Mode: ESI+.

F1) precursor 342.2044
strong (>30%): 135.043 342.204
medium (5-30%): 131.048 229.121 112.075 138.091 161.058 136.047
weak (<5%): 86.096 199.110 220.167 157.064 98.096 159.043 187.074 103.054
Pipernonaline, C21H27NO3, [M+H]+, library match (level 2). SMILES O=C(C=CCCCCC=Cc1ccc2c(c1)OCO2)N1CCCCC1. Eluted at 7.2 min.

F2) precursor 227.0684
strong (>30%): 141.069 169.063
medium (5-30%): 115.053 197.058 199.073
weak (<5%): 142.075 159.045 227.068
Ion formula C14H11O3+; adduct and structure open. (p = 0.99). Eluted at 6.6 min.

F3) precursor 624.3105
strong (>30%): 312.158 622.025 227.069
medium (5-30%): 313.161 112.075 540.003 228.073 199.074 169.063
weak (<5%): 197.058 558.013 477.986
No annotation. Eluted at 6.6 min.

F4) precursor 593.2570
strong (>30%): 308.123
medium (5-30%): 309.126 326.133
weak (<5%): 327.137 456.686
Ion formula C34H38N2NaO6+; adduct and structure open. (p = 0.96). Eluted at 6.0 min.

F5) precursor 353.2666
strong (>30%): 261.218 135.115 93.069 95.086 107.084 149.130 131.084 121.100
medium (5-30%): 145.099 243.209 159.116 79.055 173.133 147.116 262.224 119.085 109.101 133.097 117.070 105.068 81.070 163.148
[M+H]+ of MG 18:3, C21H36O4. (p = 0.91). Eluted at 6.7 min.

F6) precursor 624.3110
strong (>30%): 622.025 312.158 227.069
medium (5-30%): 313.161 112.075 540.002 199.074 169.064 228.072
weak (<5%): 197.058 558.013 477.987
Unassigned. Eluted at 6.6 min.

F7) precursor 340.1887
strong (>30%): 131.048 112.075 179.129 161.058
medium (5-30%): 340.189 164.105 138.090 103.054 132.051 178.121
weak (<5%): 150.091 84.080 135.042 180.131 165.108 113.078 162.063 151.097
Ion formula C21H26NO3+; adduct and structure open. Class: Benzodioxoles. (p = 0.99). Eluted at 7.0 min.

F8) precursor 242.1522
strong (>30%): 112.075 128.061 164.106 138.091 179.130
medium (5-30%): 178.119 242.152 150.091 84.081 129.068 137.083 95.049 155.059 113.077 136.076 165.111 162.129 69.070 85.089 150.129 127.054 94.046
Ion formula C16H20NO+; adduct and structure open. (p = 0.98). Eluted at 6.1 min.

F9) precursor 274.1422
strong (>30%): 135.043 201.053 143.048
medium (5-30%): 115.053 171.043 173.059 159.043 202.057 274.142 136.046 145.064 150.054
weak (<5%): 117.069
Fragments: 201.053 C12H9O3+, 143.048 C10H7O+, 135.043 C8H7O2+, 115.053 C9H7+. [M+H]+, C16H19NO3, N(CC(C)C)C(=O)C=CC=Cc1ccc2c(c1)OCO2, Piperlonguminine [level 2]. Eluted at 5.9 min.

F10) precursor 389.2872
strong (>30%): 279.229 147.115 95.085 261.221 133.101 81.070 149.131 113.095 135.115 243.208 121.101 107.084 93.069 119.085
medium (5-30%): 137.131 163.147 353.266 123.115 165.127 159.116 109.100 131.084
Ion C21H41O6+, likely [M+H]+ of C21H40O6; structure open. (p = 0.98). Eluted at 6.0 min.

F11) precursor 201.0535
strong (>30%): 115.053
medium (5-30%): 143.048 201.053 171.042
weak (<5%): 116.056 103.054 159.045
Ion formula C12H9O3+; adduct and structure open. (p = 1.00). Eluted at 6.1 min.
Structure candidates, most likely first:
- Piperic Acid, O=C(O)C=CC=Cc1ccc2c(c1)OCO2 as [M+H-H2O]+: 0.30
- 4-(1,3-benzodioxol-5-ylmethylidene)cyclobut-2-en-1-one, O=C1C=CC1=Cc1ccc2c(c1)OCO2 as [M+H]+: 0.03
- not listed: 0.67

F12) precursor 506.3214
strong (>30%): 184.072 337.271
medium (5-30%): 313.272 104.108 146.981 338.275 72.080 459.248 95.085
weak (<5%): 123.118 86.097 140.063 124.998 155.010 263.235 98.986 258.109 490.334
Peaks explained: 337.271 C21H37O3+, 313.272 C19H37O3+, 184.072 C5H15NO4P+. Ion C25H49NO7P+, likely [M+H]+ of C25H48NO7P; structure open. (p = 0.97). Eluted at 6.9 min.
Structure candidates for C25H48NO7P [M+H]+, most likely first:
- CCCCCC=CCC=CCCCCCCCC(=O)OCC(O)COP(=O)(O)OCCN(C)C (in silico): 0.19
- CCCCCC=CCC=CCCCCCCCC(=O)OC(CO)COP(=O)(O)OCCN(C)C: 0.07
- not listed: 0.74

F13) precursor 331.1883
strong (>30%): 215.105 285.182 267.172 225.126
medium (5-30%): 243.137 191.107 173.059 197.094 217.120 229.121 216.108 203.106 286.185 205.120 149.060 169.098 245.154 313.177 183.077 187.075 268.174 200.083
Assigned ions: 285.182 C19H25O2+, 215.105 C14H15O2+. [M+H]+, C20H26O4, CC(C)c1cc2c(c(O)c1O)C13CCCC(C)(C)C1CC2OC3=O, carnosol [level 2]. Eluted at 6.6 min.

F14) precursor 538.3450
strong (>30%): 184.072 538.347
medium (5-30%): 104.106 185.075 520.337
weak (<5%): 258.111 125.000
Ion C26H53NO8P+, likely [M+H]+ of C26H52NO8P; structure open. (p = 0.98). Eluted at 5.9 min.

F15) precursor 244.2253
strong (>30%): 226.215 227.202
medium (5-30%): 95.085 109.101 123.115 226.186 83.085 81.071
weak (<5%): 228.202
Assigned ions: 226.215 C14H28NO+, 109.101 C8H13+, 95.085 C7H11+. Ion formula C14H30NO2+; adduct and structure open. Class: Organonitrogen compounds. (p = 1.00). Eluted at 6.4 min.

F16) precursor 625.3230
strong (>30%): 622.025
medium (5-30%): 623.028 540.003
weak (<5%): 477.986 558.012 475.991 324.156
Unassigned. Eluted at 6.3 min.

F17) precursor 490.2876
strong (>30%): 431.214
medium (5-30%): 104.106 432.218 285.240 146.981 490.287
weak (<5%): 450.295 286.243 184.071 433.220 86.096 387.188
C22H46NO7P, [M+Na]+: LPC 14:0 or an isomer (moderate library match). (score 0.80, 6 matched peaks). Eluted at 6.4 min.

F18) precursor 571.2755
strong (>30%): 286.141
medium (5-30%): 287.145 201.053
Fragments: 286.141 C17H20NO3+, 201.053 C12H9O3+. Ion formula C34H39N2O6+; adduct and structure open. (p = 1.00). Eluted at 6.0 min.

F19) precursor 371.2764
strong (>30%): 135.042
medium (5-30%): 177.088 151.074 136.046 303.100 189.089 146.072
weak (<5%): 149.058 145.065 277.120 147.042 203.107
Ion formula C21H39O5+; adduct and structure open. Another ion of the same compound would help confirm this. (p = 0.93). Eluted at 6.0 min.

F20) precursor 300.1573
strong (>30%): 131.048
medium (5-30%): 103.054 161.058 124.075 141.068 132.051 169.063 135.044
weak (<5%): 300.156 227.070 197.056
Main product ions: 169.063 C12H9O+, 161.058 C10H9O2+, 141.068 C11H9+, 131.048 C9H7O+, 124.075 C7H10NO+, 103.054 C8H7+. Ion C18H22NO3+, likely [M+H]+ of C18H21NO3; structure open. (p = 0.99). Eluted at 6.1 min.

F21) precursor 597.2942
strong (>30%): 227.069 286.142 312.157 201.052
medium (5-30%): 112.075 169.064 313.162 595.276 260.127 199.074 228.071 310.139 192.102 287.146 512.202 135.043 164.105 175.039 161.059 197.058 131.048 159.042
Ion C36H41N2O6+, likely [M+H]+ of C36H40N2O6; structure open. (p = 0.98). Eluted at 7.3 min.
Structure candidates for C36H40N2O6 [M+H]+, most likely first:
- O=C(C1C=CC(C=Cc2ccc3c(c2)OCO3)C(C=Cc2ccc3c(c2)OCO3)C1C(=O)N1CCCCC1)N1CCCCC1: 0.07
- Pipercyclobutanamide B, O=C(C=CC1C(C=CC=Cc2ccc3c(c2)OCO3)C(C(=O)N2CCCCC2)C1c1ccc2c(c1)OCO2)N1CCCCC1: 0.05
- O=C(C=CC1C(C=Cc2ccc3c(c2)OCO3)C(C=Cc2ccc3c(c2)OCO3)C1C(=O)N1CCCCC1)N1CCCCC1: 0.04
- O=C(C=CC1C(C=Cc2ccc3c(c2)OCO3)C(C=CC(=O)N2CCCCC2)C1c1ccc2c(c1)OCO2)N1CCCCC1 (in silico): 0.04
- not listed: 0.80

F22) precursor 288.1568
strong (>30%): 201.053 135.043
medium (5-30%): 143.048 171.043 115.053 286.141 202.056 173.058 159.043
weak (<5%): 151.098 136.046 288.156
Ion formula C17H22NO3+; adduct and structure open. (p = 1.00). Eluted at 6.0 min.

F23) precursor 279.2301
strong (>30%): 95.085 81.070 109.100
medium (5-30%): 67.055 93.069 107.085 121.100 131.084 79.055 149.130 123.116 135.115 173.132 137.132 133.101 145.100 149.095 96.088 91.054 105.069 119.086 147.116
C18H30O2, seen as [M+H]+: FA 18:3. The chain is known only by its carbons and double bonds. Eluted at 7.1 min.

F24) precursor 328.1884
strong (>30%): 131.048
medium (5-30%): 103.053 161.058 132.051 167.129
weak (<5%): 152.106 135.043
Ion formula C20H26NO3+; adduct and structure open. (p = 1.00). Eluted at 6.8 min.

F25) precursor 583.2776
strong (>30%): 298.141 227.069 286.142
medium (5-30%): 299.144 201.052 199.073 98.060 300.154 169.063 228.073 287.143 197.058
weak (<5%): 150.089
Ion formula C35H39N2O6+; adduct and structure open. (p = 0.94). Eluted at 6.1 min.

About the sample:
Source given for the study: food metagenome
MS platform: maXis
Study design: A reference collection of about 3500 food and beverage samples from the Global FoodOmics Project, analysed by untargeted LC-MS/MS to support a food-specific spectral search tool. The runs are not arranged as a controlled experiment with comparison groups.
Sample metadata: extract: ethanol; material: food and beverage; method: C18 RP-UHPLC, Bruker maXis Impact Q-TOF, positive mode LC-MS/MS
Project: Global Foodomics dataset 3500
